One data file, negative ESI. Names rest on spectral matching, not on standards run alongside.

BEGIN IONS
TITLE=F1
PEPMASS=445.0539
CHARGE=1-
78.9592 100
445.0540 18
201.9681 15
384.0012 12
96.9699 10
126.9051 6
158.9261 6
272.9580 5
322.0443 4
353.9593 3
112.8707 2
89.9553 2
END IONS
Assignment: Neutral formula C11H20N4O11P2 ([M-H]-); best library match Cdp-ethanolamine, SMILES NCCOP(=O)(O)OP(=O)(O)OCC1OC(n2ccc(N)nc2=O)C(O)C1O. Regioisomers cannot be ruled out by MS2. Eluted at 28.4 min. CE 37.
Assigned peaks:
  78.9592 = O3P- metaphosphate
  96.9699 = H2O4P- dihydrogen phosphate
  201.9681 = C2H6NO6P2-
  272.9580 = C5H7O9P2-
  322.0443 = C9H13N3O8P- from *OP(=O)(O)OCC1OC(n2ccc(N)nc2=O)C(O)C1O
  384.0012 = C9H12N3O10P2- from *P(=O)(O)OP(=O)(O)OCC1OC(n2ccc(N)nc2=O)C(O)C1O
  445.0540 = C11H19N4O11P2- (precursor)

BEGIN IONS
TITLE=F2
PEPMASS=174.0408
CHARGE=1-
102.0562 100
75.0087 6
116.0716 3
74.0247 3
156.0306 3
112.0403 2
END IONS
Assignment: Composition C6H8NO5-; not identified further. Eluted at 26.2 min. CE 37.
Assigned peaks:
  75.0087 = C2H3O3- (loss of C4H5NO2)
  102.0562 = C4H8NO2- (loss of C2O3)

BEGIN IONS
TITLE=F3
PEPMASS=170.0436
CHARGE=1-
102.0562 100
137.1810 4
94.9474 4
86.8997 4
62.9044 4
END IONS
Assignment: Composition C5H9NNaO4-; not identified further. This ion alone may not settle the call. Eluted at 30.6 min. CE 37.
Assigned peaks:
  102.0562 = C4H8NO2- (loss of CHNaO2)

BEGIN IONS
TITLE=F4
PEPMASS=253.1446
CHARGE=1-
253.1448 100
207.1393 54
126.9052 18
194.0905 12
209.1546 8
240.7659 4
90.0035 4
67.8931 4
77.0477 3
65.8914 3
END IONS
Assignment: Composition C14H21O4-; not identified further. Eluted at 48.4 min. CE 37.
Assigned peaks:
  207.1393 = C13H19O2- (loss of CH2O2)
  209.1546 = C13H21O2- (loss of CO2)
  253.1448 = C14H21O4- (precursor)

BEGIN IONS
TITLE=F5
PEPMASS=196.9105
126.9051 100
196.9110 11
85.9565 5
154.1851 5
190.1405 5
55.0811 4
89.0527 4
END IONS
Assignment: No confident match or formula. Eluted at 38.6 min. CE 37.

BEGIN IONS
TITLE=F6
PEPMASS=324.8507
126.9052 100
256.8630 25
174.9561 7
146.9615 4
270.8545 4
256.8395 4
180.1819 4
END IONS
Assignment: No annotation. Eluted at 27.0 min. CE 37.

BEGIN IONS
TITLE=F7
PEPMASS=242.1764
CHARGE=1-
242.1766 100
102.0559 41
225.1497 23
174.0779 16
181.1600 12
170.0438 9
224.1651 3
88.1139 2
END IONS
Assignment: Ion C13H24NO3-, likely [M-H]- of C13H25NO3; structure open. Eluted at 48.4 min. CE 37.
Assigned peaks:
  88.1139 = C5H14N-
  102.0559 = C4H8NO2-
  181.1600 = C12H21O- (loss of CH3NO2)
  224.1651 = C13H22NO2- (loss of H2O)
  225.1497 = C13H21O3- (loss of NH3)
  242.1766 = C13H24NO3- (precursor)
Ranked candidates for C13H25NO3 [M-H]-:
  2-amino-4-oxotridecanoic acid, CCCCCCCCCC(=O)CC(N)C(=O)O, p=0.09
  C9:0 GABA, CCCCCCCCC(=O)NCCCC(=O)O (in silico), p=0.05
  other, p=0.86

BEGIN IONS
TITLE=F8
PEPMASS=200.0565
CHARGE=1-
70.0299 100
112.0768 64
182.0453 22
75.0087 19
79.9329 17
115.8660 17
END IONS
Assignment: Ion C8H10NO5-, likely [M-H]- of C8H11NO5; structure open. Eluted at 26.3 min. CE 37.
Assigned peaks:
  70.0299 = C3H4NO-
  75.0087 = C2H3O3-
  112.0768 = C6H10NO- (loss of C2O4)
  182.0453 = C8H8NO4- (loss of H2O)
Ranked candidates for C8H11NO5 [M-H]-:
  2-(prop-2-enoylamino)pentanedioic acid, C=CC(=O)NC(CCC(=O)O)C(=O)O, p=0.13
  4-(3-carboxypropylamino)-4-oxobut-2-enoic acid, O=C(O)C=CC(=O)NCCCC(=O)O, p=0.03
  other, p=0.84

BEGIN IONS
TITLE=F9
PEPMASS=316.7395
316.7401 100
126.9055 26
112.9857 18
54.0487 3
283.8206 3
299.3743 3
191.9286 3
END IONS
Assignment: Not annotated. Eluted at 35.2 min. CE 37.

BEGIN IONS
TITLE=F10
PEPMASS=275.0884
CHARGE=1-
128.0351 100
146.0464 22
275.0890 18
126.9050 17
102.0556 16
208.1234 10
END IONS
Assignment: Composition C10H15N2O7-; not identified further. Eluted at 30.0 min. CE 37.
Assigned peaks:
  102.0556 = C4H8NO2-
  128.0351 = C5H6NO3-
  146.0464 = C5H8NO4-
  275.0890 = C10H15N2O7- (precursor)

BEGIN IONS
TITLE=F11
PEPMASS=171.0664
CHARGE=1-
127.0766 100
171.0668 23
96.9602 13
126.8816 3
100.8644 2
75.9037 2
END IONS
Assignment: Ion C8H11O4-, likely [M-H]- of C8H12O4; structure open. Eluted at 48.4 min. CE 37.
Assigned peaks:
  127.0766 = C7H11O2- (loss of CO2)
  171.0668 = C8H11O4- (precursor)
Ranked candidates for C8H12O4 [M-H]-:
  1,4-Cyclohexanedicarboxylic acid, O=C(O)C1CCC(C(=O)O)CC1, p=0.10
  2-propan-2-ylpent-2-enedioic acid, CC(C)C(=CCC(=O)O)C(=O)O, p=0.03
  1-methylcyclopentane-1,2-dicarboxylic acid, CC1(C(=O)O)CCCC1C(=O)O, p=0.03
  other, p=0.84

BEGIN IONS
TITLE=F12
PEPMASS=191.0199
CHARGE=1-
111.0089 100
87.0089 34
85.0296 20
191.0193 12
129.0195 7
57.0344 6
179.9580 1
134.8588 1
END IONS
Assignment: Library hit: Citric acid; C6H8O7; [M-H]-; O=C(O)CC(O)(CC(=O)O)C(=O)O. Stereochemistry is not determined. Eluted at 32.1 min. CE 37.
Assigned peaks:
  57.0344 = C3H5O-
  85.0296 = C4H5O2-
  87.0089 = C3H3O3-
  111.0089 = C5H3O3- (loss of CH4O4)
  129.0195 = C5H5O4- (loss of CH2O3)
  191.0193 = C6H7O7- (precursor)

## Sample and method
Organism or sample type: Mus musculus
Instrument: Thermo Q Exactive Plus Orbitrap
Preparation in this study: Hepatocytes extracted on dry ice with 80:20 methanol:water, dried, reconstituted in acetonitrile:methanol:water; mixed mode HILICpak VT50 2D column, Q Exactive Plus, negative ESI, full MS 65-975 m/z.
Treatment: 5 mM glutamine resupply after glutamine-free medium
Material: primary hepatocytes
Genotype: wild type
Time: 60 min after glutamine
Sample: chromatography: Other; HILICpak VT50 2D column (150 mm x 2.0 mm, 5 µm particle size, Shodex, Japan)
Project: GLS2KO vs WT mouse hepatocytes
